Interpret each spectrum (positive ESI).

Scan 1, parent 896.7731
strong (>30%): 67.0549 [C5H7+] 81.0705 [C6H9+] 95.0860 [C7H11+] 599.5037 [C39H67O4+] 600.5071
medium (5-30%): 69.0706 [C5H9+] 79.0549 [C6H7+] 83.0861 [C6H11+] 87.0446 [C4H7O2+] 91.0549 [C7H7+] 93.0704 [C7H9+] 97.1017 [C7H13+] 105.0703 [C8H9+] 107.0860 [C8H11+] 109.1016 [C8H13+] 119.0858 [C9H11+] 121.1014 [C9H13+] 123.1171 [C9H15+] 133.1011 [C10H13+] 135.1169 [C10H15+] 137.1325 [C10H17+] 147.1170 [C11H15+] 149.1326 [C11H17+] 263.2370 [C18H31O+] 597.4886 [C39H65O4+] 598.4908 601.5180 615.4987 [C39H67O5+]
Annotation: triacylglycerol; TG 54:6; C57H98O6; [M+NH4]+. Only the total of carbons and double bonds is known. RT 14.3 min.

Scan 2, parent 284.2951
strong (>30%): 186.2217 [C12H28N+ (C6H10O lost)] 284.2948 [precursor]
medium (5-30%): 57.0706 [C4H9+] 80.9485 89.0603 99.0809 [C6H11O+] 116.1437 [C7H18N+] 133.0860
weak (<5%): 57.0342 [C3H5O+] 69.0706 [C5H9+] 71.0812 71.0862 [C5H11+] 85.1017 [C6H13+] 90.9772 95.0861 [C7H11+] 97.0653 [C6H9O+] 100.0843 102.1282 [C6H16N+] 109.1016 [C8H13+] 123.0419 123.0806 128.1435 [C8H18N+] 187.2253 198.2219 [C13H28N+ (C5H10O lost)] 209.0788 216.9230 268.9784 282.2791
Annotation: C18H38NO+; most likely C18H37NO as [M+H]+. No structure assigned. RT 14.3 min.

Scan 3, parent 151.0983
strong (>30%): 67.0298 [C3H3N2+ (C4H8N2 lost)] 110.0717 [C5H8N3+ (C2H3N lost)] 111.0795 151.0980 [precursor]
medium (5-30%): 68.0502 [C4H6N+ (C3H5N3 lost)] 69.0455 [C3H5N2+ (C4H6N2 lost)] 81.0705 83.0610 [C4H7N2+ (C3H4N2 lost)] 89.0603 93.0704 95.0861 107.0860 108.0686 [C6H8N2+•] 109.0652 109.0764 [C6H9N2+ (CH2N2 lost)] 109.1016 110.0840 111.0206 111.0919 [C6H11N2+ (CN2 lost)] 112.0872 [C5H10N3+ (C2HN lost)] 122.0716 [C6H8N3+ (CH3N lost)] 123.0807 124.0760 124.0872 [C6H10N3+ (HCN lost)] 134.0715 [C7H8N3+ (NH3 lost)] 149.0236 149.0825 149.0962
Annotation: The ion is C7H11N4+. RT 14.3 min.

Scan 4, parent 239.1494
strong (>30%): 89.0603 [C4H9O2+] 133.0860 [C6H13O3+] 200.2373
medium (5-30%): 69.0706 [C5H9+] 90.9772 95.0860 [C7H11+] 109.1016 [C8H13+] 111.0444 [C6H7O2+] 113.0600 [C6H9O2+] 121.1014 [C9H13+] 123.0807 [C8H11O+] 177.1122 [C8H17O4+ (C2H6O2 lost)] 179.1067 181.0856 195.1232 [C8H19O5+ (C2H4O lost)] 239.1498 [precursor]
weak (<5%): 81.0705 [C6H9+] 83.0862 [C6H11+] 90.0636 97.0653 107.0859 [C8H11+] 111.0808 [C7H11O+] 130.0865 135.1169 137.0961 [C9H13O+] 151.0967 [C6H15O4+ (C4H8O2 lost)] 193.1224 237.1846
Annotation: [M+H]+ of C10H22O6: pentaethylene glycol, OCCOCCOCCOCCOCCO. RT 14.3 min.
Structure candidates for C10H22O6 [M+H]+, most likely first: pentaethylene glycol, OCCOCCOCCOCCOCCO, p=0.91; not listed, p=0.09

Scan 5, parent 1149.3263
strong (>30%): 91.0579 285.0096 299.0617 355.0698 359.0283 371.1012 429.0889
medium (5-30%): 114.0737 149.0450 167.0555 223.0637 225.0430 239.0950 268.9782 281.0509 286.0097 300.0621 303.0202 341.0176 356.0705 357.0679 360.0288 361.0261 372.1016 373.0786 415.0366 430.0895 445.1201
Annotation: Unknown. RT 14.3 min.

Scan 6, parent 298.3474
strong (>30%): 298.3467 [precursor]
medium (5-30%): 186.2217 [C12H28N+]
weak (<5%): 57.0706 [C4H9+] 71.0862 [C5H11+] 89.0602 102.1282 [C6H16N+] 162.9977 184.2063 187.2253 281.0512 283.1754
Annotation: The ion is C20H44N+. Class: Organonitrogen compounds. RT 14.4 min.

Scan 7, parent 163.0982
strong (>30%): 54.0346 [C3H4N+] 81.0454 [C4H5N2+ (C4H6N2 lost)] 82.0532 122.0715 [C6H8N3+ (C2H3N lost)] 123.0794 [C6H9N3+•] 124.0871 [C6H10N3+ (C2HN lost)] 163.0979 [precursor]
medium (5-30%): 83.0246 83.0610 [C4H7N2+ (C4H4N2 lost)] 98.0718 [C4H8N3+ (C4H3N lost)] 105.0339 107.0860 119.0858 120.0560 [C6H6N3+ (C2H5N lost)] 121.0638 [C6H7N3+•] 121.1014 133.1014 136.0871 [C7H10N3+ (HCN lost)] 140.0819 145.1014 148.0870 161.0824 161.0962 161.1325
weak (<5%): 105.0703 121.0763 [C7H9N2+ (CH2N2 lost)] 124.0509 135.0805
Annotation: The ion is C8H11N4+. RT 14.4 min.

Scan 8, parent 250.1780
strong (>30%): 250.1778 [precursor]
medium (5-30%): 109.1016 [C8H13+] 123.0807 [C8H11O+] 124.0872 125.0904 161.0962 193.0837 226.0430 227.0223 229.0017 248.2372
weak (<5%): 59.0499 [C3H7O+] 81.0705 [C6H9+] 90.9772 95.0860 [C7H11+] 107.0860 [C8H11+] 113.0600 [C6H9O2+] 119.0859 [C9H11+] 121.1015 [C9H13+] 123.1171 [C9H15+] 133.1013 [C10H13+] 135.1169 [C10H15+] 137.0962 [C9H13O+] 147.1169 [C11H15+] 191.1073 204.1384 207.1241 227.0400
Annotation: The ion is C13H25NNaO2+. This ion alone may not settle the call. RT 14.4 min.

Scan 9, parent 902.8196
strong (>30%): 603.5349 [C39H71O4+] 604.5384
medium (5-30%): 67.0549 [C5H7+] 69.0706 [C5H9+] 81.0705 [C6H9+] 83.0861 [C6H11+] 93.0704 [C7H9+] 95.0860 [C7H11+] 97.1016 [C7H13+] 109.1015 [C8H13+] 121.1014 [C9H13+] 123.1171 [C9H15+] 135.1169 [C10H15+] 265.2525 601.5190 [C39H69O4+] 605.5486
weak (<5%): 67.0580 71.0862 79.0548 107.0859 [C8H11+] 111.1171 [C8H15+] 137.1325 149.1325 [C11H17+] 247.2420 339.2895 [C21H39O3+] 599.5056 602.5223 621.4855
Annotation: Level 3: TG 54:3 | C57H104O6 | [M+NH4]+. RT 14.4 min.

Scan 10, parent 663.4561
strong (>30%): 383.1408 [C22H24O4P+] 439.2035 [C26H32O4P+] 495.2662 [C30H40O4P+] 551.3292 [C34H48O4P+]
medium (5-30%): 57.0706 69.0706 71.0862 81.0705 83.0861 95.0860 97.1017 109.1015 283.2632 327.0781 [C18H16O4P+] 384.1442 440.2070 496.2696 552.3326 607.3920 [C38H56O4P+ (C4H8 lost)] 608.3953 663.4567 [precursor]
weak (<5%): 59.0499 73.0290 85.1018 87.0446 90.9772 123.1171 284.2668
Annotation: Tentative: Tris(2,4-di-tert-butylphenyl)phosphate (C42H63O4P, [M+H]+), CC(C)(C)c1ccc(OP(=O)(Oc2ccc(C(C)(C)C)cc2C(C)(C)C)Oc2ccc(C(C)(C)C)cc2C(C)(C)C)c(C(C)(C)C)c1, or a close isomer. RT 14.4 min.

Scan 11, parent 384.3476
strong (>30%): 338.3417 [C22H44NO+ (CH2O2 lost)] 360.0288
medium (5-30%): 57.0706 [C4H9+] 69.0706 [C5H9+] 71.0862 [C5H11+] 73.0475 81.0705 [C6H9+] 83.0861 [C6H11+] 91.0579 95.0860 [C7H11+] 97.0653 [C6H9O+] 97.1017 [C7H13+] 109.1016 [C8H13+] 111.0808 [C7H11O+] 111.1171 [C8H15+] 121.1014 [C9H13+] 123.0419 123.0807 [C8H11O+] 123.1171 [C9H15+] 135.1169 [C10H15+] 137.0573 149.1327 [C11H17+] 197.0786 237.1099 303.3047 [C22H39+ (CH7NO3 lost)] 321.3152 [C22H41O+ (CH5NO2 lost)] 339.3453 361.0260
Annotation: The ion is C23H46NO3+. RT 14.4 min.

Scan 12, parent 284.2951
strong (>30%): 99.0809 [C6H11O+] 186.2218 [C12H28N+ (C6H10O lost)] 284.2949 [precursor]
medium (5-30%): 57.0706 [C4H9+] 80.9485 89.0603 90.9772 116.1437 [C7H18N+] 133.0861
weak (<5%): 69.0706 [C5H9+] 71.0812 71.0862 [C5H11+] 83.0861 [C6H11+] 85.1018 [C6H13+] 95.0861 [C7H11+] 97.0653 [C6H9O+] 113.0600 121.1014 [C9H13+] 123.0806 128.1434 [C8H18N+] 148.9820 177.1125 187.2253 198.2218 [C13H28N+ (C5H10O lost)] 209.0791 216.9230 268.9782 282.2794
Annotation: C18H38NO+; most likely C18H37NO as [M+H]+. No structure assigned. RT 14.4 min.

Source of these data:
Mass spectrometer: Q Exactive HF-X
Method: positive mode, MS2, Q Exactive HF-X
Run type: blank
Project: DOM Interlab-LCMS 2021 - lab 18
MassIVE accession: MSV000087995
